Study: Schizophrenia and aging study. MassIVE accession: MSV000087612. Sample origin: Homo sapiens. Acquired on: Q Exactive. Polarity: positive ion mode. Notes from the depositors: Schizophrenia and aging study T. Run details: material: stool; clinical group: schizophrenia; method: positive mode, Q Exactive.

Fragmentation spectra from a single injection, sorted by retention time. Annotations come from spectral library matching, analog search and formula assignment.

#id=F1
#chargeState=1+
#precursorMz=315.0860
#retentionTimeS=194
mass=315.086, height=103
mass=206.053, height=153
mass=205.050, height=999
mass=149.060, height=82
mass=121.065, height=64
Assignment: Ion formula C17H15O6+; adduct and structure open.
Fragment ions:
315.086 C17H15O6+ precursor
205.050 C11H9O4+
149.060 C9H9O2+
121.065 C8H9O+

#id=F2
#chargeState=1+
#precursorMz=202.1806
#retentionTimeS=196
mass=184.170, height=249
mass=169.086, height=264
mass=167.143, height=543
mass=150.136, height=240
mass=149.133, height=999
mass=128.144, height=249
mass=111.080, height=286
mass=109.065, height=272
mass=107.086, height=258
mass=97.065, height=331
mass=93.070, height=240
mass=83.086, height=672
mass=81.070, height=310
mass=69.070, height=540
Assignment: Ion formula C11H24NO2+; adduct and structure open.
Fragment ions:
184.170 C11H22NO+ (H2O lost)
167.143 C11H19O+ (H2O + NH3 lost)
149.133 C11H17+ (2 H2O + NH3 lost)
111.080 C7H11O+ (C4H13NO lost)
109.065 C7H9O+ (C4H15NO lost)
107.086 C8H11+ (C3H13NO2 lost)
97.065 C6H9O+
93.070 C7H9+
83.086 C6H11+
81.070 C6H9+
69.070 C5H9+

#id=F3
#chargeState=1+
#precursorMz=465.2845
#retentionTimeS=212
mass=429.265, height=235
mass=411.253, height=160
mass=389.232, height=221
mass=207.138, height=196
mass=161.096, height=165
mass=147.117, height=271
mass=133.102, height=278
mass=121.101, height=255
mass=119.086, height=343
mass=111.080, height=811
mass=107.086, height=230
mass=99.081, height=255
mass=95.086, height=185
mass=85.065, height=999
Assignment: Ion formula C26H41O7+; adduct and structure open.
Fragment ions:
429.265 C26H37O5+ (2 H2O lost)
411.253 C26H35O4+ (3 H2O lost)
389.232 C23H33O5+ (C3H8O2 lost)
207.138 C13H19O2+
161.096 C11H13O+
147.117 C11H15+
133.102 C10H13+
121.101 C9H13+
119.086 C9H11+
111.080 C7H11O+
107.086 C8H11+
99.081 C6H11O+
95.086 C7H11+
85.065 C5H9O+

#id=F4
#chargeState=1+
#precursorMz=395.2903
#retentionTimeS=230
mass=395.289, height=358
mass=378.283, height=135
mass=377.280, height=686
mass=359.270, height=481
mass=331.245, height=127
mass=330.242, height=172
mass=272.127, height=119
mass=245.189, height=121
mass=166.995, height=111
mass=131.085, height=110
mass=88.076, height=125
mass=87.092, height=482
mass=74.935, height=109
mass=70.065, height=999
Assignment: Ion formula C22H39N2O4+; adduct and structure open.
Fragment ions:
395.289 C22H39N2O4+ precursor
377.280 C22H37N2O3+ (H2O lost)
359.270 C22H35N2O2+ (2 H2O lost)
330.242 C21H32NO2+ (CH7NO2 lost)
245.189 C17H25O+
131.085 C10H11+
88.076 C4H10NO+
87.092 C4H11N2+
70.065 C4H8N+

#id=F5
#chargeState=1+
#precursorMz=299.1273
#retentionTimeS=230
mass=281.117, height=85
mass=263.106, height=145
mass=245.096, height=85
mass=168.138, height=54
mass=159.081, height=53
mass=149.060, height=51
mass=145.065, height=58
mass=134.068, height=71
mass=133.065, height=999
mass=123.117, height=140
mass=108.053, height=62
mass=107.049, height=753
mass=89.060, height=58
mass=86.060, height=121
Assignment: Ion formula C18H19O4+; adduct and structure open. Likely class: Furanoid lignans.
Fragment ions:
281.117 C18H17O3+ (H2O lost)
263.106 C18H15O2+ (2 H2O lost)
245.096 C18H13O+ (3 H2O lost)
159.081 C11H11O+
149.060 C9H9O2+
145.065 C10H9O+
133.065 C9H9O+
107.049 C7H7O+

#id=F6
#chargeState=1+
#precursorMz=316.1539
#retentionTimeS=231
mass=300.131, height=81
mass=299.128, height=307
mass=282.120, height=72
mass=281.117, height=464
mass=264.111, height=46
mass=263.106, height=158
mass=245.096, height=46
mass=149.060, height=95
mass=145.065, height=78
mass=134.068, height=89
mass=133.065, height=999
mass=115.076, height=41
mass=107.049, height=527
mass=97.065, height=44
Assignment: Level 2: Enterolactone | C18H18O4 | [M+NH4]+ | O=C1OCC(Cc2cccc(O)c2)C1Cc1cccc(O)c1. Class: Lignans, neolignans and related compounds > Furanoid lignans.
Fragment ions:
299.128 C18H19O4+ (NH3 lost)
281.117 C18H17O3+ (H2O + NH3 lost)
263.106 C18H15O2+ (2 H2O + NH3 lost)
245.096 C18H13O+ (H9NO3 lost)
149.060 C9H9O2+
145.065 C10H9O+
133.065 C9H9O+
107.049 C7H7O+

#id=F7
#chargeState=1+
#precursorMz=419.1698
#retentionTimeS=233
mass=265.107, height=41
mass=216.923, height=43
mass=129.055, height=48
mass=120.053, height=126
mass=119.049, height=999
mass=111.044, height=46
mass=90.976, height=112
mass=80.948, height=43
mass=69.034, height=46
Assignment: Ion formula C22H27O8+; adduct and structure open. Likely class: Benzene and substituted derivatives.
Possible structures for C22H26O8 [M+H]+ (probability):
Cc1ccc(C(=O)OCC(O)C(O)C(O)C(O)COC(=O)c2ccc(C)cc2)cc1 (in silico): 0.14
something else: 0.86
Fragment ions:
265.107 C14H17O5+
129.055 C6H9O3+
119.049 C8H7O+
111.044 C6H7O2+
69.034 C4H5O+

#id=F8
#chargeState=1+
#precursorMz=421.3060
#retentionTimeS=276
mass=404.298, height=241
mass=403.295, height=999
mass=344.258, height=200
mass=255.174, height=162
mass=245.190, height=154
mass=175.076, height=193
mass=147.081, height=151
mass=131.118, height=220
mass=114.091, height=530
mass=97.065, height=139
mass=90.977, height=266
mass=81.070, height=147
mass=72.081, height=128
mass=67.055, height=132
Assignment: Ion C24H41N2O4+, likely [M+H]+ of C24H40N2O4; structure open.
Fragment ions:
403.295 C24H39N2O3+ (H2O lost)
344.258 C22H34NO2+ (C2H7NO2 lost)
245.190 C17H25O+
175.076 C11H11O2+
147.081 C10H11O+
131.118 C6H15N2O+
114.091 C6H12NO+
97.065 C6H9O+
81.070 C6H9+
72.081 C4H10N+
67.055 C5H7+

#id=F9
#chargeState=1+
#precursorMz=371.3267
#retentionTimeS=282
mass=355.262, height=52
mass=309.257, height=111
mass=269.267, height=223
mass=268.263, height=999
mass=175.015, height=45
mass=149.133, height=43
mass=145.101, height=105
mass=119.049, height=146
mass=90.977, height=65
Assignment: Ion formula C21H43N2O3+; adduct and structure open.
Fragment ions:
268.263 C17H34NO+
149.133 C11H17+
145.101 C11H13+
119.049 C8H7O+

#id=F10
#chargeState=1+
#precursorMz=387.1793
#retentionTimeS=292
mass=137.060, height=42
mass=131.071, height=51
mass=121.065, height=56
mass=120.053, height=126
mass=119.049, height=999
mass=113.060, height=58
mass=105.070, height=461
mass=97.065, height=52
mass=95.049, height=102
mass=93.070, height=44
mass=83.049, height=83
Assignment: Ion C22H27O6+, likely [M+H]+ of C22H26O6; structure open. Likely class: Benzene and substituted derivatives.
Possible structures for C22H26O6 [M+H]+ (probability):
Cc1ccc(C2OC3COC(c4ccc(C)cc4)OC3C(C(O)CO)O2)cc1: 0.30
Cc1ccc(C2OCC(C(O)C(O)C3COC(c4ccc(C)cc4)O3)O2)cc1: 0.04
something else: 0.66
Fragment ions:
137.060 C8H9O2+
131.071 C6H11O3+
121.065 C8H9O+
119.049 C8H7O+
113.060 C6H9O2+
105.070 C8H9+
97.065 C6H9O+
95.049 C6H7O+
93.070 C7H9+
83.049 C5H7O+

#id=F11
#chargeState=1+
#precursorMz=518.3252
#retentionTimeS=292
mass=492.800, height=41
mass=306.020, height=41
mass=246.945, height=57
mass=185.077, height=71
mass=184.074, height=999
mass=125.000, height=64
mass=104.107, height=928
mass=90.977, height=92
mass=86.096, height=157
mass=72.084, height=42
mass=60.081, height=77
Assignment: LPC 18:3, C26H48NO7P, [M+H]+; lysophosphatidylcholine by its class-specific fragments.
Fragment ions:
184.074 C5H15NO4P+
125.000 C2H6O4P+
104.107 C5H14NO+
86.096 C5H12N+
60.081 C3H10N+

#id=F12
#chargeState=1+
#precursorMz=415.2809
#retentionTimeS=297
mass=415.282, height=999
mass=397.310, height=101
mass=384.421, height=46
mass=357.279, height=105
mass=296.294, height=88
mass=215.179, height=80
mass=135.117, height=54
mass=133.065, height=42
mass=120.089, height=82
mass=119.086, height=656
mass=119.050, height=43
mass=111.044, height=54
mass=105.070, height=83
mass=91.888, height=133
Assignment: Ion formula C24H40NaO4+; adduct and structure open.
Possible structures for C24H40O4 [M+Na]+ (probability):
Deoxycholic acid, CC(CCC(=O)O)C1CCC2C3CCC4CC(O)CCC4(C)C3CC(O)C12C: 0.19
ChenoDeoxyCholic acid, CC(CCC(=O)O)C1CCC2C3C(O)CC4CC(O)CCC4(C)C3CCC12C: 0.11
something else: 0.70
Fragment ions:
415.282 C24H40NaO4+ precursor
357.279 C24H37O2+ (H3NaO2 lost)
215.179 C16H23+
135.117 C10H15+
133.065 C9H9O+
119.086 C9H11+
119.050 C8H7O+
111.044 C6H7O2+
105.070 C8H9+
